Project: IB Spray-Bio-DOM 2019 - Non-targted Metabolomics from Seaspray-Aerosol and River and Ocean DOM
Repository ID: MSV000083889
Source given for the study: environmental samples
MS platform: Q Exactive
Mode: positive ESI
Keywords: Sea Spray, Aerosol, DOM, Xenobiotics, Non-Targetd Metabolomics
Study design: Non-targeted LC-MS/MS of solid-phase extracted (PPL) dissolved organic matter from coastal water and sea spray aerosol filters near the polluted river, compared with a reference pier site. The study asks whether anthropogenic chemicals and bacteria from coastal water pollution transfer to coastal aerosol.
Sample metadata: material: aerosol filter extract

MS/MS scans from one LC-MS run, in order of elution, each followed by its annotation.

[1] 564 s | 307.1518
81.0701 217 C6H9+
93.0698 208 C7H9+
95.0853 207 C7H11+
107.0856 384 C8H11+
109.1014 141 C8H13+
111.0054 999 C3H4NaO3+
119.0860 120 C9H11+
121.1015 126 C9H13+
123.0416 832 C5H8NaO2+
145.1012 136 C11H13+
147.0802 135 C10H11O+
148.0860 194
159.1179 126 C12H15+
191.0890 139
191.1042 793 C10H16NaO2+
193.0835 178 C9H14NaO3+
205.1224 132 C13H17O2+
207.0996 259 C10H16NaO3+
261.1869 122
289.1800 359
289.2152 154
307.1519 589 precursor
Ion C15H24NaO5+, likely [M+Na]+ of C15H24O5; structure open. Estimated probability 0.90.

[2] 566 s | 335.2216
81.0701 210 C6H9+
107.0857 413 C8H11+
109.0649 334 C7H9O+
109.1013 318 C8H13+
123.1168 273 C9H15+
127.1119 436 C8H15O+
133.1012 395 C10H13+
145.1010 214 C11H13+
149.0963 252 C10H13O+
151.1121 268 C10H15O+
173.1327 823 C13H17+
175.1483 378 C13H19+
185.1326 288 C14H17+
197.1327 262
199.1484 426 C15H19+
201.1639 596 C15H21+
241.1954 225 C18H25+ loss of C2H6O4
243.2111 384 C18H27+ loss of C2H4O4
253.1955 290 C19H25+ loss of CH6O4
271.2059 999 C19H27O+ loss of CH2O2 + H2O
289.2162 450 C19H29O2+ loss of CH2O2
335.2201 841 precursor
Ion formula C20H31O4+; adduct and structure open. Estimated probability 1.00.

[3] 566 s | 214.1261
102.0009 999 C3H4NOS+
214.1261 498 precursor
Octhilinone, CCCCCCCCn1sccc1=O; C11H19NOS, [M+H]+. No standard was run. Estimated probability 0.93.
Possible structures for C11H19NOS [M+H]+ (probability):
- 93% Octhilinone, CCCCCCCCn1sccc1=O
- 3% 2-octoxy-1,3-thiazole, CCCCCCCCOc1nccs1
- 4% something else

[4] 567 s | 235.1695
81.0701 90 C6H9+
93.0700 97 C7H9+
95.0856 308 C7H11+
105.0698 96 C8H9+
107.0857 104 C8H11+
109.1013 150 C8H13+
119.0856 341 C9H11+
121.1011 172 C9H13+
133.1012 233 C10H13+
139.0756 166 C8H11O2+ loss of C7H12
147.1168 123 C11H15+ loss of C4H8O2
153.0910 234 C9H13O2+ loss of C6H10
159.1174 98 C12H15+ loss of C3H8O2
161.1328 72 C12H17+ loss of C3H6O2
165.0911 167 C10H13O2+ loss of C5H10
170.9577 95
175.1485 88 C13H19+ loss of C2H4O2
179.1069 70 C11H15O2+ loss of C4H8
189.1638 999 C14H21+ loss of CH2O2
207.1742 77 C14H23O+ loss of CO
217.1590 163 C15H21O+ loss of H2O
235.1692 589 precursor
Ion formula C15H23O2+; adduct and structure open. Estimated probability 1.00.

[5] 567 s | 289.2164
90.9767 698
95.0857 139 C7H11+
99.0441 224 C5H7O2+
105.0701 143 C8H9+
109.1014 245 C8H13+
127.1118 164 C8H15O+
131.0857 164 C10H11+
133.1014 247 C10H13+
143.0858 165 C11H11+
145.1012 205 C11H13+
159.1170 124 C12H15+
173.1326 999 C13H17+
175.1483 446 C13H19+
185.1328 245 C14H17+
187.1484 150 C14H19+
197.1324 217
199.1480 371 C15H19+ loss of C4H10O2
220.9350 259
243.2106 287 C18H27+ loss of CH2O2
253.1953 122 C19H25+ loss of 2 H2O
271.2058 220 C19H27O+ loss of H2O
289.2159 161 precursor
Ion formula C19H29O2+; adduct and structure open. Estimated probability 1.00. Possibly an in-source product of 2.
